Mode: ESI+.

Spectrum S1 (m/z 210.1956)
[153.138,100%] = C9H17N2+ (C3H7N lost)
[138.127,45%] = C9H16N+ (C3H8N2 lost)
[210.195,22%] = C12H24N3+ precursor
[98.096,19%] = C6H12N+
[113.107,14%] = C6H13N2+ (C6H11N lost)
[193.169,10%] = C12H21N2+ (NH3 lost)
[96.080,5%] = C6H10N+
[164.106,4%]
[150.091,4%]
[148.111,3%]
[149.119,3%]
[192.137,2%]
[150.127,2%]
Result: C12H24N3+; most likely C12H23N3 as [M+H]+. No structure assigned. Retention 36.6 min.

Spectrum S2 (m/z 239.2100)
[239.211,100%] = C14H27N2O+ precursor
[182.153,37%] = C11H20NO+ (C3H7N lost)
[222.184,14%] = C14H24NO+ (NH3 lost)
[196.169,12%] = C12H22NO+ (C2H5N lost)
[221.200,9%] = C14H25N2+ (H2O lost)
[124.112,7%] = C8H14N+
[164.143,7%] = C11H18N+ (C3H9NO lost)
[139.111,6%] = C9H15O+
[138.127,5%] = C9H16N+
[98.096,4%] = C6H12N+
[125.096,4%] = C8H13O+
[126.127,3%] = C8H16N+
[178.158,3%] = C12H20N+ (C2H7NO lost)
[127.131,2%]
[139.123,2%] = C8H15N2+
[140.126,1%]
[165.127,1%]
[156.137,1%]
[197.041,1%]
[116.968,1%]
[167.162,1%]
Result: C14H27N2O+; most likely C14H26N2O as [M+H]+. No structure assigned. Retention 36.7 min.

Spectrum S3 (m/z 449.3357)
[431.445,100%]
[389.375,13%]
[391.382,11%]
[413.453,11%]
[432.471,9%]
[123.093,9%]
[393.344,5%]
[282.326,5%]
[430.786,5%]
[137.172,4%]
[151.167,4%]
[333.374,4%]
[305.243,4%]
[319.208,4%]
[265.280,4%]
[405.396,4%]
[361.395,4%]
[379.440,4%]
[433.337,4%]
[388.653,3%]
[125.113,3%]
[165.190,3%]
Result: Not annotated. Retention 37.0 min.

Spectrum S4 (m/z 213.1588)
[153.138,100%] = C9H17N2+ (C2H4O2 lost)
[213.159,75%] = C11H21N2O2+ precursor
[98.096,53%] = C6H12N+
[112.112,41%] = C7H14N+
[138.127,22%] = C9H16N+ (C2H5NO2 lost)
[96.081,7%] = C6H10N+
[114.091,3%]
[196.169,3%]
[113.107,2%]
Result: C11H21N2O2+; most likely C11H20N2O2 as [M+H]+. No structure assigned. Retention 37.1 min.

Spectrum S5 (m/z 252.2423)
[140.143,100%] = C9H18N+
[153.138,45%] = C9H17N2+ (C6H13N lost)
[195.185,20%] = C12H23N2+ (C3H7N lost)
[252.243,15%] = C15H30N3+ precursor
[180.174,11%] = C12H22N+ (C3H8N2 lost)
[138.127,9%] = C9H16N+
[98.096,6%] = C6H12N+
[155.154,5%] = C9H19N2+ (C6H11N lost)
[235.216,2%]
Result: C15H30N3+; most likely C15H29N3 as [M+H]+. No structure assigned. Retention 37.3 min.

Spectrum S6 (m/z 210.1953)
[153.138,100%] = C9H17N2+ (C3H7N lost)
[138.127,41%] = C9H16N+ (C3H8N2 lost)
[210.195,21%] = C12H24N3+ precursor
[98.096,17%] = C6H12N+
[113.107,11%] = C6H13N2+ (C6H11N lost)
[193.169,9%] = C12H21N2+ (NH3 lost)
[148.111,5%]
[150.091,4%]
[96.081,3%]
[164.106,3%]
[149.119,3%]
[192.138,3%]
[167.153,2%]
Result: C12H24N3+; most likely C12H23N3 as [M+H]+. No structure assigned. Retention 37.6 min.

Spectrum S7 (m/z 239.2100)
[239.211,100%] = C14H27N2O+ precursor
[182.153,38%] = C11H20NO+ (C3H7N lost)
[222.184,14%] = C14H24NO+ (NH3 lost)
[196.169,11%] = C12H22NO+ (C2H5N lost)
[221.200,9%] = C14H25N2+ (H2O lost)
[124.112,8%] = C8H14N+
[164.143,7%] = C11H18N+ (C3H9NO lost)
[138.127,6%] = C9H16N+
[139.111,5%] = C9H15O+
[98.096,5%] = C6H12N+
[125.096,4%] = C8H13O+
[126.127,4%] = C8H16N+
[178.158,3%] = C12H20N+ (C2H7NO lost)
[127.131,2%]
[139.123,2%] = C8H15N2+
[140.126,2%]
[156.138,1%]
[165.127,1%]
[116.968,1%]
[142.122,1%]
Result: C14H27N2O+; most likely C14H26N2O as [M+H]+. No structure assigned. Retention 37.8 min.

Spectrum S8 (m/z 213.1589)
[153.138,100%] = C9H17N2+ (C2H4O2 lost)
[213.159,73%] = C11H21N2O2+ precursor
[98.096,54%] = C6H12N+
[112.112,41%] = C7H14N+
[138.127,24%] = C9H16N+ (C2H5NO2 lost)
[96.081,7%] = C6H10N+
[114.091,3%]
[196.169,3%]
[113.107,2%]
[95.085,2%]
Result: C11H21N2O2+; most likely C11H20N2O2 as [M+H]+. No structure assigned. Retention 38.1 min.

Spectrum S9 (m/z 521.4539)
[521.457,100%] = C33H61O4+ precursor
[95.085,49%] = C7H11+
[109.101,36%] = C8H13+
[123.116,24%] = C9H15+
[121.101,22%] = C9H13+
[135.116,22%] = C10H15+
[97.101,21%] = C7H13+
[237.220,19%] = C16H29O+
[111.116,15%] = C8H15+
[211.205,14%] = C14H27O+
[137.132,13%] = C10H17+
[149.132,9%] = C11H17+
[219.210,8%] = C16H27+
[93.070,7%] = C7H9+
[107.085,6%] = C8H11+
[183.174,5%] = C12H23O+
[151.148,5%] = C11H19+
[265.252,5%] = C18H33O+
[163.148,4%] = C12H19+
[153.127,3%] = C10H17O+
[193.194,3%] = C14H25+
[165.163,2%] = C12H21+
Result: C33H61O4+; most likely C33H62O5 as [M+H-H2O]+. No structure assigned. Likely class: Glycerolipids. Retention 38.2 min.

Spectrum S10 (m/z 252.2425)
[140.143,100%] = C9H18N+
[153.138,47%] = C9H17N2+ (C6H13N lost)
[252.243,23%] = C15H30N3+ precursor
[195.185,19%] = C12H23N2+ (C3H7N lost)
[180.174,13%] = C12H22N+ (C3H8N2 lost)
[138.127,9%] = C9H16N+
[155.154,6%] = C9H19N2+ (C6H11N lost)
[98.096,6%] = C6H12N+
Result: C15H30N3+; most likely C15H29N3 as [M+H]+. No structure assigned. Retention 38.3 min.

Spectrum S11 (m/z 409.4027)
[109.101,100%] = C8H13+
[123.116,100%] = C9H15+
[95.085,64%] = C7H11+
[97.101,56%] = C7H13+
[111.117,56%] = C8H15+
[137.132,51%] = C10H17+
[151.148,46%] = C11H19+
[125.132,25%] = C9H17+
[165.163,23%] = C12H21+
[149.132,20%] = C11H17+
[191.178,18%] = C14H23+
[121.101,15%] = C9H13+
[163.147,14%] = C12H19+
[391.394,13%] = C27H51O+ (H2O lost)
[135.117,13%] = C10H15+
[177.163,12%] = C13H21+
[127.111,11%] = C8H15O+
[179.179,11%] = C13H23+
[99.080,10%] = C6H11O+
[107.085,10%] = C8H11+
[141.127,9%] = C9H17O+
[193.195,9%] = C14H25+
Result: C27H53O2+; most likely C27H52O2 as [M+H]+. No structure assigned. Retention 38.6 min.

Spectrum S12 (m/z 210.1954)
[153.138,100%] = C9H17N2+ (C3H7N lost)
[138.127,43%] = C9H16N+ (C3H8N2 lost)
[210.195,20%] = C12H24N3+ precursor
[98.096,18%] = C6H12N+
[113.107,13%] = C6H13N2+ (C6H11N lost)
[193.169,9%] = C12H21N2+ (NH3 lost)
[148.112,4%]
[164.107,4%]
[150.091,3%]
[96.080,3%]
[150.128,3%]
[149.120,2%]
[192.137,2%]
Result: C12H24N3+; most likely C12H23N3 as [M+H]+. No structure assigned. Retention 38.7 min.

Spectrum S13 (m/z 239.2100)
[239.211,100%] = C14H27N2O+ precursor
[182.153,38%] = C11H20NO+ (C3H7N lost)
[222.184,14%] = C14H24NO+ (NH3 lost)
[196.169,11%] = C12H22NO+ (C2H5N lost)
[221.200,9%] = C14H25N2+ (H2O lost)
[124.112,8%] = C8H14N+
[139.111,6%] = C9H15O+
[138.127,6%] = C9H16N+
[164.143,6%] = C11H18N+ (C3H9NO lost)
[98.096,4%] = C6H12N+
[125.096,4%] = C8H13O+
[126.127,3%] = C8H16N+
[178.158,3%] = C12H20N+ (C2H7NO lost)
[127.131,3%]
[139.123,2%] = C8H15N2+
[140.126,2%]
[165.127,1%]
[156.138,1%]
[197.040,1%]
[179.143,1%]
[116.968,1%]
Result: C14H27N2O+; most likely C14H26N2O as [M+H]+. No structure assigned. Retention 38.9 min.

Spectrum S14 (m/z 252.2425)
[140.143,100%] = C9H18N+
[153.138,48%] = C9H17N2+ (C6H13N lost)
[252.243,21%] = C15H30N3+ precursor
[195.185,19%] = C12H23N2+ (C3H7N lost)
[180.174,14%] = C12H22N+ (C3H8N2 lost)
[138.127,9%] = C9H16N+
[155.154,6%] = C9H19N2+ (C6H11N lost)
[98.096,5%] = C6H12N+
[113.107,3%]
[235.216,2%]
Result: C15H30N3+; most likely C15H29N3 as [M+H]+. No structure assigned. Retention 39.4 min.

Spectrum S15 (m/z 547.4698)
[547.471,100%] = C35H63O4+ precursor
[121.101,45%] = C9H13+
[95.085,45%] = C7H11+
[135.116,43%] = C10H15+
[237.221,35%] = C16H29O+
[97.101,29%] = C7H13+
[109.101,28%] = C8H13+
[123.116,22%] = C9H15+
[149.132,19%] = C11H17+
[219.210,17%] = C16H27+
[111.117,16%] = C8H15+
[137.132,15%] = C10H17+
[93.070,13%] = C7H9+
[107.085,12%] = C8H11+
[163.148,7%] = C12H19+
[111.080,5%] = C7H11O+
[151.148,5%] = C11H19+
[153.126,5%] = C10H17O+
[265.252,4%] = C18H33O+
[139.111,3%] = C9H15O+
[191.178,2%] = C14H23+
[97.064,2%] = C6H9O+
Result: C35H63O4+; most likely C35H64O5 as [M+H-H2O]+. No structure assigned. Likely class: Glycerolipids. Retention 39.5 min.

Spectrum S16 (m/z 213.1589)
[153.138,100%] = C9H17N2+ (C2H4O2 lost)
[98.096,61%] = C6H12N+
[213.159,49%] = C11H21N2O2+ precursor
[112.112,45%] = C7H14N+
[138.127,21%] = C9H16N+ (C2H5NO2 lost)
[96.081,8%] = C6H10N+
[114.091,4%] = C6H12NO+ (C5H9NO lost)
[196.169,3%]
[95.085,3%]
[100.112,3%]
[99.080,2%]
[113.107,2%]
[154.122,2%]
[156.138,2%]
Result: C11H21N2O2+; most likely C11H20N2O2 as [M+H]+. No structure assigned. Retention 39.6 min.

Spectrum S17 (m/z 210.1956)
[153.138,100%] = C9H17N2+ (C3H7N lost)
[138.127,47%] = C9H16N+ (C3H8N2 lost)
[210.195,22%] = C12H24N3+ precursor
[98.096,20%] = C6H12N+
[113.107,13%] = C6H13N2+ (C6H11N lost)
[193.169,9%] = C12H21N2+ (NH3 lost)
[96.080,4%]
[192.138,3%]
[148.112,3%]
[149.120,2%]
[150.091,2%]
[164.107,2%]
[136.112,2%]
Result: C12H24N3+; most likely C12H23N3 as [M+H]+. No structure assigned. Retention 39.8 min.

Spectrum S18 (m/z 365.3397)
[109.101,100%] = C8H13+
[123.116,92%] = C9H15+
[137.132,69%] = C10H17+
[113.059,67%] = C6H9O2+
[95.085,62%] = C7H11+
[151.148,61%] = C11H19+
[365.340,57%] = C24H45O2+ precursor
[155.106,40%] = C9H15O2+
[97.101,38%] = C7H13+
[347.329,32%] = C24H43O+ (H2O lost)
[111.117,28%] = C8H15+
[165.163,26%] = C12H21+
[123.080,25%] = C8H11O+
[179.142,25%] = C12H19O+
[127.075,23%] = C7H11O2+
[197.153,23%] = C12H21O2+
[137.096,21%] = C9H13O+
[151.111,21%] = C10H15O+
[141.091,20%] = C8H13O2+
[183.137,19%] = C11H19O2+
[179.179,19%] = C13H23+
[169.122,18%] = C10H17O2+
Result: The ion is C24H45O2+. Retention 40.0 min.

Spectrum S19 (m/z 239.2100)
[239.211,100%] = C14H27N2O+ precursor
[182.153,36%] = C11H20NO+ (C3H7N lost)
[222.184,14%] = C14H24NO+ (NH3 lost)
[196.169,12%] = C12H22NO+ (C2H5N lost)
[221.200,9%] = C14H25N2+ (H2O lost)
[124.112,8%] = C8H14N+
[164.143,7%] = C11H18N+ (C3H9NO lost)
[138.127,6%] = C9H16N+
[139.111,5%] = C9H15O+
[98.096,4%] = C6H12N+
[125.096,4%] = C8H13O+
[126.127,3%] = C8H16N+
[178.158,3%] = C12H20N+ (C2H7NO lost)
[127.131,2%]
[139.123,2%] = C8H15N2+
[140.126,2%]
[156.138,1%] = C9H18NO+ (C5H9N lost)
[165.127,1%]
[116.968,1%]
[197.040,1%]
[142.123,1%]
[179.144,1%]
Result: C14H27N2O+; most likely C14H26N2O as [M+H]+. No structure assigned. Retention 40.2 min.

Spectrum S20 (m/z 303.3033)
[303.303,100%] = C22H39+ precursor
[135.116,16%] = C10H15+
[149.132,12%] = C11H17+
[121.101,11%] = C9H13+
[163.148,7%] = C12H19+
[95.085,6%] = C7H11+
[109.101,5%] = C8H13+
[177.163,5%] = C13H21+
[107.085,4%] = C8H11+
[191.179,3%] = C14H23+
[123.116,3%] = C9H15+
[233.225,3%] = C17H29+ (C5H10 lost)
[247.241,3%] = C18H31+ (C4H8 lost)
[219.210,3%] = C16H27+ (C6H12 lost)
[93.070,3%] = C7H9+
[205.194,3%] = C15H25+ (C7H14 lost)
[137.132,2%] = C10H17+
[97.101,2%] = C7H13+
[261.257,1%] = C19H33+ (C3H6 lost)
[221.225,1%] = C16H29+ (C6H10 lost)
[207.210,1%] = C15H27+ (C7H12 lost)
[151.147,1%] = C11H19+
Result: The ion is C22H39+. Retention 40.3 min.
Chance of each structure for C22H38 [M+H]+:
CCC=CCC=CCC=CCC=CCCCCCCCCC (in silico) (11%)
none of these (89%)

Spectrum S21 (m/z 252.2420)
[140.143,100%] = C9H18N+
[153.138,47%] = C9H17N2+ (C6H13N lost)
[252.243,24%] = C15H30N3+ precursor
[195.185,19%] = C12H23N2+ (C3H7N lost)
[180.174,13%] = C12H22N+ (C3H8N2 lost)
[138.127,10%] = C9H16N+
[98.096,6%] = C6H12N+
[155.154,6%] = C9H19N2+ (C6H11N lost)
[113.107,3%]
Result: C15H30N3+; most likely C15H29N3 as [M+H]+. No structure assigned. Retention 40.4 min.

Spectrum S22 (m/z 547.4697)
[547.471,100%] = C35H63O4+ precursor
[95.085,47%] = C7H11+
[121.101,41%] = C9H13+
[135.116,33%] = C10H15+
[109.101,29%] = C8H13+
[97.101,20%] = C7H13+
[123.116,19%] = C9H15+
[237.220,18%] = C16H29O+
[149.132,14%] = C11H17+
[219.210,13%] = C16H27+
[137.132,12%] = C10H17+
[111.117,10%] = C8H15+
[93.070,9%] = C7H9+
[107.085,9%] = C8H11+
[139.112,6%] = C9H15O+
[163.148,5%] = C12H19+
[125.096,5%] = C8H13O+
[111.080,5%] = C7H11O+
[211.205,4%] = C14H27O+
[99.080,4%] = C6H11O+
[177.163,4%] = C13H21+
[113.096,4%] = C7H13O+
Result: C35H63O4+; most likely C35H64O5 as [M+H-H2O]+. No structure assigned. Retention 40.6 min.

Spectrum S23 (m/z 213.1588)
[153.138,100%] = C9H17N2+ (C2H4O2 lost)
[213.159,71%] = C11H21N2O2+ precursor
[98.096,54%] = C6H12N+
[112.112,41%] = C7H14N+
[138.127,22%] = C9H16N+ (C2H5NO2 lost)
[96.081,7%] = C6H10N+
[114.091,3%]
[196.169,3%]
[113.107,3%]
[95.085,2%]
[154.122,2%]
Result: The ion is C11H21N2O2+. Retention 40.6 min.

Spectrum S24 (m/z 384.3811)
[323.329,100%] = C22H43O+ (C2H7NO lost)
[384.382,68%] = C24H50NO2+ precursor
[103.075,22%] = C5H11O2+
[366.371,11%] = C24H48NO+ (H2O lost)
[338.343,6%]
[338.373,5%]
[254.283,5%] = C17H36N+
[356.350,5%] = C22H46NO2+ (C2H4 lost)
[163.132,3%]
Result: Ion formula probably C24H50NO2+. Retention 40.9 min.

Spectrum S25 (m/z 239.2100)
[239.211,100%] = C14H27N2O+ precursor
[182.153,37%] = C11H20NO+ (C3H7N lost)
[222.184,13%] = C14H24NO+ (NH3 lost)
[196.169,11%] = C12H22NO+ (C2H5N lost)
[221.200,9%] = C14H25N2+ (H2O lost)
[124.112,7%] = C8H14N+
[164.143,7%] = C11H18N+ (C3H9NO lost)
[138.127,6%] = C9H16N+
[139.111,5%] = C9H15O+
[98.096,5%] = C6H12N+
[125.096,4%] = C8H13O+
[126.127,3%] = C8H16N+
[127.130,3%]
[139.122,3%] = C8H15N2+
[178.158,3%] = C12H20N+ (C2H7NO lost)
[140.126,2%]
[165.127,1%]
[156.137,1%]
Result: C14H27N2O+; most likely C14H26N2O as [M+H]+. No structure assigned. Retention 41.2 min.

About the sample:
Source: Homo sapiens
Acquired on: LTQ Orbitrap Velos
Preparation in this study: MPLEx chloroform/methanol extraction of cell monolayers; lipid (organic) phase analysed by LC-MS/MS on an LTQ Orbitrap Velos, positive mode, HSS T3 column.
Sample metadata: material: primary human airway epithelial cells; method: lipidomics LC-MS/MS positive mode, HSS T3 column, LTQ Orbitrap Velos; treatment: icMERS-CoV infection; time: 24 h
Dataset: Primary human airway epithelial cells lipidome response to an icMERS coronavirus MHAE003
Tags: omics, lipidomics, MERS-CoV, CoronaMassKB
